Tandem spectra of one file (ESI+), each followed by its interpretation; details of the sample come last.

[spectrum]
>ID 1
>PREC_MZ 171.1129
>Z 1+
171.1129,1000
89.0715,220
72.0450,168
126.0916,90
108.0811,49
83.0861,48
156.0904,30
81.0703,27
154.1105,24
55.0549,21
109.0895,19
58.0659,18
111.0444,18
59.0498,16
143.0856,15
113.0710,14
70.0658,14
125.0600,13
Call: The ion is C8H15N2O2+. (p = 0.94). Retention time: 132 s.
Peak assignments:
- 171.1129 C8H15N2O2+ (precursor)
- 126.0916 C7H12NO+ loss of CH3NO
- 125.0600 C7H9O2+ loss of CH6N2
- 113.0710 C5H9N2O+ loss of C3H6O
- 111.0444 C6H7O2+ loss of C2H8N2
- 108.0811 C7H10N+ loss of CH5NO2
- 89.0715 C3H9N2O+ loss of C5H6O
- 83.0861 C6H11+ loss of C2H4N2O2
- 81.0703 C6H9+ loss of C2H6N2O2
- 72.0450 C3H6NO+ loss of C5H9NO
- 70.0658 C4H8N+
- 59.0498 C3H7O+
- 58.0659 C3H8N+
- 55.0549 C4H7+

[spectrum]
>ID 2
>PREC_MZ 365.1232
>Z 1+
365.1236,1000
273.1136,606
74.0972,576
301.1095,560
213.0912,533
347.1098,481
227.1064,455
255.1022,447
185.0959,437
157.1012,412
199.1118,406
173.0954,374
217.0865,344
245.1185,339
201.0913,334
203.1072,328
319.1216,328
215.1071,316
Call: The ion is C18H21O8+. (p = 1.00). Retention time: 209 s.
Peak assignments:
- 365.1236 C18H21O8+ (precursor)
- 273.1136 C16H17O4+ loss of C2H4O4
- 255.1022 C16H15O3+
- 245.1185 C15H17O3+
- 227.1064 C15H15O2+
- 217.0865 C13H13O3+
- 215.1071 C14H15O2+
- 213.0912 C14H13O2+
- 203.1072 C13H15O2+
- 201.0913 C13H13O2+
- 199.1118 C14H15O+
- 185.0959 C13H13O+
- 157.1012 C12H13+

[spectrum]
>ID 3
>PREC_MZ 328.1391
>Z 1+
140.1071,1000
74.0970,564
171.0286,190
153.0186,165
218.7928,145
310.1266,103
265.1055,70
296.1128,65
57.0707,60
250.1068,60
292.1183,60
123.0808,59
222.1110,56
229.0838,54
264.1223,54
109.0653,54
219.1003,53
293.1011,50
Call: The ion is C15H22NO7+. (p = 0.98). Retention time: 211 s.
Peak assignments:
- 296.1128 C14H18NO6+ loss of CH4O
- 292.1183 C15H18NO5+ loss of 2 H2O
- 171.0286 C7H7O5+
- 153.0186 C7H5O4+
- 140.1071 C8H14NO+
- 123.0808 C8H11O+
- 109.0653 C7H9O+
- 74.0970 C4H12N+
- 57.0707 C4H9+

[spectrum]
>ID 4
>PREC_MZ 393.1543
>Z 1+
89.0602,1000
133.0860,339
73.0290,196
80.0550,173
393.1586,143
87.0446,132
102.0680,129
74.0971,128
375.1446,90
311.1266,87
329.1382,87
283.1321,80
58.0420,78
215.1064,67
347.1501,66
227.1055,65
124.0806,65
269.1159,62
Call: C20H25O8+; most likely C20H24O8 as [M+H]+. No structure assigned. (p = 0.92). Retention time: 266 s.
Peak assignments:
- 393.1586 C20H25O8+ (precursor)
- 375.1446 C20H23O7+ loss of H2O
- 347.1501 C19H23O6+ loss of CH2O2
- 215.1064 C14H15O2+
- 133.0860 C6H13O3+
- 89.0602 C4H9O2+
- 87.0446 C4H7O2+
- 73.0290 C3H5O2+

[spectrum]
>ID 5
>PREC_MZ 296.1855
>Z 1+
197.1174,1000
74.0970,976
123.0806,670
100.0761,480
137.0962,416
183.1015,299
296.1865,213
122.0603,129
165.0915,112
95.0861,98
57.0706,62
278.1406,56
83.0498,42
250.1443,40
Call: The ion is C16H26NO4+. (p = 0.99). Retention time: 273 s.
Peak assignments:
- 296.1865 C16H26NO4+ (precursor)
- 250.1443 C14H20NO3+ loss of C2H6O
- 197.1174 C11H17O3+ loss of C5H9NO
- 183.1015 C10H15O3+
- 165.0915 C10H13O2+
- 137.0962 C9H13O+
- 123.0806 C8H11O+
- 122.0603 C7H8NO+
- 100.0761 C5H10NO+
- 95.0861 C7H11+
- 83.0498 C5H7O+
- 74.0970 C4H12N+
- 57.0706 C4H9+

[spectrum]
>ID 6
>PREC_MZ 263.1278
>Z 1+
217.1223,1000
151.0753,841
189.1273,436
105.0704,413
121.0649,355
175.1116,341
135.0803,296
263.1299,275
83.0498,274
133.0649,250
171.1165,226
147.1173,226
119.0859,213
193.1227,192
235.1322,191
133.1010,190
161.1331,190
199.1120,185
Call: The ion is C15H19O4+. (p = 1.00). Retention time: 335 s.
Peak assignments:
- 263.1299 C15H19O4+ (precursor)
- 217.1223 C14H17O2+ loss of CH2O2
- 199.1120 C14H15O+ loss of CH2O2 + H2O
- 193.1227 C12H17O2+ loss of C3H2O2
- 189.1273 C13H17O+ loss of C2H2O3
- 175.1116 C12H15O+ loss of C3H4O3
- 171.1165 C13H15+ loss of C2H4O4
- 161.1331 C12H17+
- 151.0753 C9H11O2+
- 147.1173 C11H15+
- 135.0803 C9H11O+
- 133.1010 C10H13+
- 133.0649 C9H9O+
- 121.0649 C8H9O+
- 119.0859 C9H11+
- 105.0704 C8H9+
- 83.0498 C5H7O+

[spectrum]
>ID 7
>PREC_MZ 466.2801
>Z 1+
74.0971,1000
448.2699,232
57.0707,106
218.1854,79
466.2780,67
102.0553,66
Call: Best ion formula, uncertain: C25H40NO7+. (p = 0.67). Retention time: 376 s.
Peak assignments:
- 466.2780 C25H40NO7+ (precursor)
- 448.2699 C25H38NO6+ loss of H2O
- 102.0553 C4H8NO2+
- 74.0971 C4H12N+
- 57.0707 C4H9+

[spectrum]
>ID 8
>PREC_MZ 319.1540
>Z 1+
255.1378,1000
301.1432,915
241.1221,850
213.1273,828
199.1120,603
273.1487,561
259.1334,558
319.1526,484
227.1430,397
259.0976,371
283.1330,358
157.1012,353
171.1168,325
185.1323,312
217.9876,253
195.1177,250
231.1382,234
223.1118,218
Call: The ion is C18H23O5+. (p = 1.00). Retention time: 377 s.
Peak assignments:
- 319.1526 C18H23O5+ (precursor)
- 283.1330 C18H19O3+ loss of 2 H2O
- 273.1487 C17H21O3+ loss of CH2O2
- 259.1334 C16H19O3+ loss of C2H4O2
- 259.0976 C15H15O4+ loss of C3H8O
- 255.1378 C17H19O2+ loss of CH2O2 + H2O
- 241.1221 C16H17O2+ loss of C2H6O3
- 231.1382 C15H19O2+ loss of C3H4O3
- 227.1430 C16H19O+ loss of C2H4O4
- 223.1118 C16H15O+ loss of C2H8O4
- 213.1273 C15H17O+
- 199.1120 C14H15O+
- 195.1177 C15H15+
- 185.1323 C14H17+
- 171.1168 C13H15+
- 157.1012 C12H13+

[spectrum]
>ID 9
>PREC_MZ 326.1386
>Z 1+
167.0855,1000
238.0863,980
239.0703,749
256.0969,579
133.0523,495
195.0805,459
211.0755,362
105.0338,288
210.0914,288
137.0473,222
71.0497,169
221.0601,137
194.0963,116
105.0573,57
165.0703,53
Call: The ion is C19H20NO4+. (p = 0.99). Retention time: 417 s.
Peak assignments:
- 256.0969 C15H14NO3+ loss of C4H6O
- 239.0703 C15H11O3+ loss of C4H9NO
- 238.0863 C15H12NO2+ loss of C4H8O2
- 221.0601 C15H9O2+
- 211.0755 C14H11O2+
- 210.0914 C14H12NO+
- 195.0805 C14H11O+
- 194.0963 C14H12N+
- 167.0855 C13H11+
- 165.0703 C13H9+
- 137.0473 C7H7NO2+•
- 133.0523 C8H7NO+•
- 105.0338 C7H5O+
- 71.0497 C4H7O+

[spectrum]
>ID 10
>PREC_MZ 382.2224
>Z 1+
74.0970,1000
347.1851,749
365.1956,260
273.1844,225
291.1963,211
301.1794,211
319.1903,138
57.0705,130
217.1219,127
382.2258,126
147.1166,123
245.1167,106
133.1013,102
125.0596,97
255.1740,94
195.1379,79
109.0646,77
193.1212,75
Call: The ion is C20H32NO6+. (p = 1.00). Retention time: 447 s.
Peak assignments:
- 382.2258 C20H32NO6+ (precursor)
- 319.1903 C19H27O4+ loss of CH5NO2
- 291.1963 C18H27O3+ loss of C2H5NO3
- 195.1379 C12H19O2+
- 147.1166 C11H15+
- 133.1013 C10H13+
- 125.0596 C7H9O2+
- 109.0646 C7H9O+
- 57.0705 C4H9+

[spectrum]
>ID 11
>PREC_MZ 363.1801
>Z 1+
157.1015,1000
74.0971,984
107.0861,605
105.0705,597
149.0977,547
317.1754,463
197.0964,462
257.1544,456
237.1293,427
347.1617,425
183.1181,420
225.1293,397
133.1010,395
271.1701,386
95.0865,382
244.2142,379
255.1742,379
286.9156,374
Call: The ion is C20H27O6+. (p = 1.00). Retention time: 474 s.
Peak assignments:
- 317.1754 C19H25O4+ loss of CH2O2
- 271.1701 C18H23O2+ loss of C2H4O4
- 257.1544 C17H21O2+
- 255.1742 C18H23O+
- 197.0964 C14H13O+
- 183.1181 C14H15+
- 157.1015 C12H13+
- 133.1010 C10H13+
- 107.0861 C8H11+
- 105.0705 C8H9+
- 95.0865 C7H11+

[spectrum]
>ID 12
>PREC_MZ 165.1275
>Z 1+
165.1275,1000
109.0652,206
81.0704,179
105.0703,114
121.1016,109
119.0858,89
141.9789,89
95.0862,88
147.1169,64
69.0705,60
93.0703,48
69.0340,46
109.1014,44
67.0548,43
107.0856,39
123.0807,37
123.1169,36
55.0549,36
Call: The ion is C11H17O+. (p = 1.00). Retention time: 479 s.
Peak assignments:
- 165.1275 C11H17O+ (precursor)
- 147.1169 C11H15+ loss of H2O
- 123.1169 C9H15+ loss of C2H2O
- 123.0807 C8H11O+ loss of C3H6
- 121.1016 C9H13+ loss of C2H4O
- 119.0858 C9H11+ loss of C2H6O
- 109.1014 C8H13+ loss of C3H4O
- 109.0652 C7H9O+ loss of C4H8
- 107.0856 C8H11+ loss of C3H6O
- 105.0703 C8H9+ loss of C3H8O
- 95.0862 C7H11+ loss of C4H6O
- 93.0703 C7H9+ loss of C4H8O
- 81.0704 C6H9+ loss of C5H8O
- 69.0705 C5H9+ loss of C6H8O
- 69.0340 C4H5O+ loss of C7H12
- 67.0548 C5H7+ loss of C6H10O
- 55.0549 C4H7+

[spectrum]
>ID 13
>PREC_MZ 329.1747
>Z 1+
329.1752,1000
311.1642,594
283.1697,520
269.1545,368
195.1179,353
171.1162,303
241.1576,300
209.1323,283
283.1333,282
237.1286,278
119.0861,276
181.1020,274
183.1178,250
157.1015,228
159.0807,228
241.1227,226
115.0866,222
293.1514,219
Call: The ion is C20H25O4+. (p = 1.00). Retention time: 491 s.
Peak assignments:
- 329.1752 C20H25O4+ (precursor)
- 311.1642 C20H23O3+ loss of H2O
- 283.1697 C19H23O2+ loss of CH2O2
- 283.1333 C18H19O3+ loss of C2H6O
- 269.1545 C18H21O2+ loss of C2H4O2
- 241.1227 C16H17O2+ loss of C4H8O2
- 237.1286 C17H17O+ loss of C3H8O3
- 209.1323 C16H17+
- 195.1179 C15H15+
- 183.1178 C14H15+
- 181.1020 C14H13+
- 159.0807 C11H11O+
- 157.1015 C12H13+
- 119.0861 C9H11+

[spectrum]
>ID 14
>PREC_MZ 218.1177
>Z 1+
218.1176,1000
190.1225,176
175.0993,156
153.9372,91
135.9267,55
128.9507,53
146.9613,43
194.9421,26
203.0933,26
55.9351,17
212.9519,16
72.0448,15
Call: The ion is C13H16NO2+. (p = 0.98). Retention time: 528 s.
Peak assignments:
- 218.1176 C13H16NO2+ (precursor)
- 190.1225 C12H16NO+ loss of CO
- 175.0993 C11H13NO+•
- 72.0448 C3H6NO+
Candidates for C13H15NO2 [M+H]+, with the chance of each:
- 7-methoxy-1,2,4-trimethylindole-3-carbaldehyde, COc1ccc(C)c2c(C=O)c(C)n(C)c12 (6%)
- 5-methoxy-1,2,7-trimethylindole-3-carbaldehyde, COc1cc(C)c2c(c1)c(C=O)c(C)n2C (4%)
- something else (90%)

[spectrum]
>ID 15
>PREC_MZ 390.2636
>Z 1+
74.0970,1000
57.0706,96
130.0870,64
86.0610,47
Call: The ion is C23H36NO4+. (p = 0.97). Retention time: 540 s.
Peak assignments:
- 130.0870 C6H12NO2+
- 86.0610 C4H8NO+
- 74.0970 C4H12N+
- 57.0706 C4H9+

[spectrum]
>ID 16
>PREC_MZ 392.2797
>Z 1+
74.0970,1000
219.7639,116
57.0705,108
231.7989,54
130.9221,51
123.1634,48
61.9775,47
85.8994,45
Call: The ion is C23H38NO4+. This ion alone may not settle the call. (p = 0.96). Retention time: 549 s.
Peak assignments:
- 74.0970 C4H12N+
- 57.0705 C4H9+

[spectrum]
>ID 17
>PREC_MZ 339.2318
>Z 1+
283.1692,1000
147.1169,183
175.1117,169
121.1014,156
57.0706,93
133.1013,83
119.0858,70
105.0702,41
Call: The ion is C23H31O2+. (p = 0.92). Retention time: 554 s.
Peak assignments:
- 283.1692 C19H23O2+ loss of C4H8
- 175.1117 C12H15O+
- 147.1169 C11H15+
- 133.1013 C10H13+
- 121.1014 C9H13+
- 119.0858 C9H11+
- 105.0702 C8H9+
- 57.0706 C4H9+

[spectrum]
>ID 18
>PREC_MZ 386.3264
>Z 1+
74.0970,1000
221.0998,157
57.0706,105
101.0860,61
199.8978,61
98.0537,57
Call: The ion is C22H44NO4+. (p = 0.99). Retention time: 555 s.
Peak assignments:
- 74.0970 C4H12N+
- 57.0706 C4H9+

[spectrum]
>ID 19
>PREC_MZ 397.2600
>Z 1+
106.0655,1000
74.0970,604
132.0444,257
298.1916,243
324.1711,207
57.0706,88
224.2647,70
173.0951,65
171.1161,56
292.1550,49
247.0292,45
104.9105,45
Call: C23H33N4O2+; most likely C23H32N4O2 as [M+H]+. No structure assigned. Likely class: Benzene and substituted derivatives. (p = 0.95). Retention time: 556 s.
Peak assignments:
- 324.1711 C19H22N3O2+ loss of C4H11N
- 298.1916 C18H24N3O+ loss of C5H9NO
- 132.0444 C8H6NO+
- 106.0655 C7H8N+
- 74.0970 C4H12N+
- 57.0706 C4H9+
Candidates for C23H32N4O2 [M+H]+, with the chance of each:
- CCCCNC(=O)Nc1ccc(Cc2ccc(NC(=O)NCCCC)cc2)cc1 (52%)
- CC(C)CNC(=O)Nc1ccc(Cc2ccc(NC(=O)NCC(C)C)cc2)cc1 (13%)
- something else (35%)

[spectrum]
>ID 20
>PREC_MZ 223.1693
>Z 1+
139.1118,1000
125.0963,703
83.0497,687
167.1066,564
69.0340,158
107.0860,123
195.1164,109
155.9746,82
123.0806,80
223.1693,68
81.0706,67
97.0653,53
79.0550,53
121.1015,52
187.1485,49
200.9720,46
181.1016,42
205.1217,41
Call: The ion is C14H23O2+. (p = 1.00). Retention time: 562 s.
Peak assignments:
- 223.1693 C14H23O2+ (precursor)
- 187.1485 C14H19+ loss of 2 H2O
- 167.1066 C10H15O2+ loss of C4H8
- 139.1118 C9H15O+ loss of C5H8O
- 125.0963 C8H13O+ loss of C6H10O
- 123.0806 C8H11O+
- 121.1015 C9H13+
- 107.0860 C8H11+
- 97.0653 C6H9O+
- 83.0497 C5H7O+
- 81.0706 C6H9+
- 79.0550 C6H7+
- 69.0340 C4H5O+

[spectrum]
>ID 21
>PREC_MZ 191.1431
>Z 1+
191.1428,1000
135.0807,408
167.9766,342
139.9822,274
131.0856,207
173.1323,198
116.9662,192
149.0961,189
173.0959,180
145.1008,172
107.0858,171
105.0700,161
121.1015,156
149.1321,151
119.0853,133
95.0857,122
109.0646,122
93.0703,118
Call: The ion is C13H19O+. (p = 1.00). Retention time: 571 s.
Peak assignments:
- 191.1428 C13H19O+ (precursor)
- 173.1323 C13H17+ loss of H2O
- 149.1321 C11H17+ loss of C2H2O
- 149.0961 C10H13O+ loss of C3H6
- 145.1008 C11H13+ loss of C2H6O
- 135.0807 C9H11O+ loss of C4H8
- 131.0856 C10H11+ loss of C3H8O
- 121.1015 C9H13+ loss of C4H6O
- 119.0853 C9H11+ loss of C4H8O
- 109.0646 C7H9O+ loss of C6H10
- 107.0858 C8H11+ loss of C5H8O
- 105.0700 C8H9+ loss of C5H10O
- 95.0857 C7H11+ loss of C6H8O
- 93.0703 C7H9+ loss of C6H10O

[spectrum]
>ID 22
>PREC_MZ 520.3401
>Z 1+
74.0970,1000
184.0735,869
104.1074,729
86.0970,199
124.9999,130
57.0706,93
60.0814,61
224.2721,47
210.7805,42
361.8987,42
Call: [M+H]+ of LPC 18:2, C26H50NO7P (rule-based lipid annotation). Retention time: 576 s.
Peak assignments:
- 184.0735 C5H15NO4P+
- 124.9999 C2H6O4P+
- 104.1074 C5H14NO+
- 86.0970 C5H12N+
- 74.0970 C4H12N+
- 60.0814 C3H10N+
- 57.0706 C4H9+

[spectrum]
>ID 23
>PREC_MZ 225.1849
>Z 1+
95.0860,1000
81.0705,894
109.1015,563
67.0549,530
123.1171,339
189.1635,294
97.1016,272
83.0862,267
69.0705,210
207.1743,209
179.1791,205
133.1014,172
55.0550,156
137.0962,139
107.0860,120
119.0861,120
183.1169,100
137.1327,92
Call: The ion is C14H25O2+. (p = 1.00). Retention time: 580 s.
Peak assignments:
- 207.1743 C14H23O+ loss of H2O
- 189.1635 C14H21+ loss of 2 H2O
- 179.1791 C13H23+ loss of CH2O2
- 137.1327 C10H17+ loss of C4H8O2
- 137.0962 C9H13O+ loss of C5H12O
- 123.1171 C9H15+
- 119.0861 C9H11+
- 109.1015 C8H13+
- 107.0860 C8H11+
- 97.1016 C7H13+
- 95.0860 C7H11+
- 83.0862 C6H11+
- 81.0705 C6H9+
- 69.0705 C5H9+
- 67.0549 C5H7+
- 55.0550 C4H7+

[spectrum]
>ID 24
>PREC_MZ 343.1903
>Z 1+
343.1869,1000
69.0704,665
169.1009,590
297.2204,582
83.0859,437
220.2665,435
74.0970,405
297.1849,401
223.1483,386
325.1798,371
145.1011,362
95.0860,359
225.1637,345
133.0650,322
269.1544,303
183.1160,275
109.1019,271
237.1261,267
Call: The ion is C21H27O4+. (p = 0.98). Retention time: 580 s.
Peak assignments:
- 325.1798 C21H25O3+ loss of H2O
- 297.1849 C20H25O2+ loss of CH2O2
- 269.1544 C18H21O2+ loss of C3H6O2
- 225.1637 C17H21+
- 223.1483 C17H19+
- 169.1009 C13H13+
- 145.1011 C11H13+
- 133.0650 C9H9O+
- 109.1019 C8H13+
- 95.0860 C7H11+
- 83.0859 C6H11+
- 69.0704 C5H9+

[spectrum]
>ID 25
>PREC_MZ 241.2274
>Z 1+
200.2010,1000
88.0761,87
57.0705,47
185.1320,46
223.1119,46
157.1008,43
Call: The ion is C14H29N2O+. (p = 0.95). Retention time: 581 s.
Peak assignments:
- 200.2010 C12H26NO+ loss of C2H3N
- 88.0761 C4H10NO+
- 57.0705 C4H9+

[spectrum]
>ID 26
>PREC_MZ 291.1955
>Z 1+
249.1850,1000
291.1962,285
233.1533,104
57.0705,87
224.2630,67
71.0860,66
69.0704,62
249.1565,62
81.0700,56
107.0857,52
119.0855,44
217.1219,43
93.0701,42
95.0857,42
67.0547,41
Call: The ion is C18H27O3+. (p = 1.00). Retention time: 586 s.
Peak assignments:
- 291.1962 C18H27O3+ (precursor)
- 249.1850 C16H25O2+ loss of C2H2O
- 119.0855 C9H11+
- 107.0857 C8H11+
- 95.0857 C7H11+
- 93.0701 C7H9+
- 81.0700 C6H9+
- 71.0860 C5H11+
- 69.0704 C5H9+
- 67.0547 C5H7+
- 57.0705 C4H9+

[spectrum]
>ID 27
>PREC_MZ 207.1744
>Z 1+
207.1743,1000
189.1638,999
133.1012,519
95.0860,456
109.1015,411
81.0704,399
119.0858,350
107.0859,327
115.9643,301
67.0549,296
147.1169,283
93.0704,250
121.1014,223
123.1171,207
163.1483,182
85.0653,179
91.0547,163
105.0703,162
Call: The ion is C14H23O+. (p = 1.00). Retention time: 588 s.
Peak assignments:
- 207.1743 C14H23O+ (precursor)
- 189.1638 C14H21+ loss of H2O
- 163.1483 C12H19+ loss of C2H4O
- 147.1169 C11H15+ loss of C3H8O
- 133.1012 C10H13+ loss of C4H10O
- 123.1171 C9H15+ loss of C5H8O
- 121.1014 C9H13+ loss of C5H10O
- 119.0858 C9H11+ loss of C5H12O
- 109.1015 C8H13+ loss of C6H10O
- 107.0859 C8H11+
- 105.0703 C8H9+
- 95.0860 C7H11+
- 93.0704 C7H9+
- 91.0547 C7H7+
- 85.0653 C5H9O+
- 81.0704 C6H9+
- 67.0549 C5H7+

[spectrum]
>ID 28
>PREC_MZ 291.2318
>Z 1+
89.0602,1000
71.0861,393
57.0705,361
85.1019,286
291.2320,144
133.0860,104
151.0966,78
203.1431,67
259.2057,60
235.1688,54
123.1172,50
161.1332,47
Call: The ion is C19H31O2+. (p = 0.99). Retention time: 596 s.
Peak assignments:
- 291.2320 C19H31O2+ (precursor)
- 259.2057 C18H27O+ loss of CH4O
- 203.1431 C14H19O+ loss of C5H12O
- 161.1332 C12H17+
- 123.1172 C9H15+
- 85.1019 C6H13+
- 71.0861 C5H11+
- 57.0705 C4H9+

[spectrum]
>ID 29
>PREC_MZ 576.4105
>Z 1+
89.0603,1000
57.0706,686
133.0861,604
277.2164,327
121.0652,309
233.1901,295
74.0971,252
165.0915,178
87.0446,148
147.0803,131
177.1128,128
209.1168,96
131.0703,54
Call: The ion is C30H58NO9+. (p = 1.00). Retention time: 600 s.
Peak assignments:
- 277.2164 C18H29O2+
- 233.1901 C16H25O+
- 177.1128 C8H17O4+
- 165.0915 C10H13O2+
- 147.0803 C10H11O+
- 133.0861 C6H13O3+
- 131.0703 C6H11O3+
- 121.0652 C8H9O+
- 89.0603 C4H9O2+
- 87.0446 C4H7O2+
- 57.0706 C4H9+

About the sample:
Source given for the study: environmental samples
MS platform: Q Exactive HF
Study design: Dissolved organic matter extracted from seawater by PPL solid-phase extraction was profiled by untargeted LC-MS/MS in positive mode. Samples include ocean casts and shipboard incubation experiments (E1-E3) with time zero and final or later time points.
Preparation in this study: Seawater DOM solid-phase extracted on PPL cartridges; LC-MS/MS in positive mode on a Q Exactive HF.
Run details: method: LC-MS/MS positive mode, Q Exactive HF; material: seawater dissolved organic matter; setting: ocean cast 67; extract: PPL solid-phase extraction
Study: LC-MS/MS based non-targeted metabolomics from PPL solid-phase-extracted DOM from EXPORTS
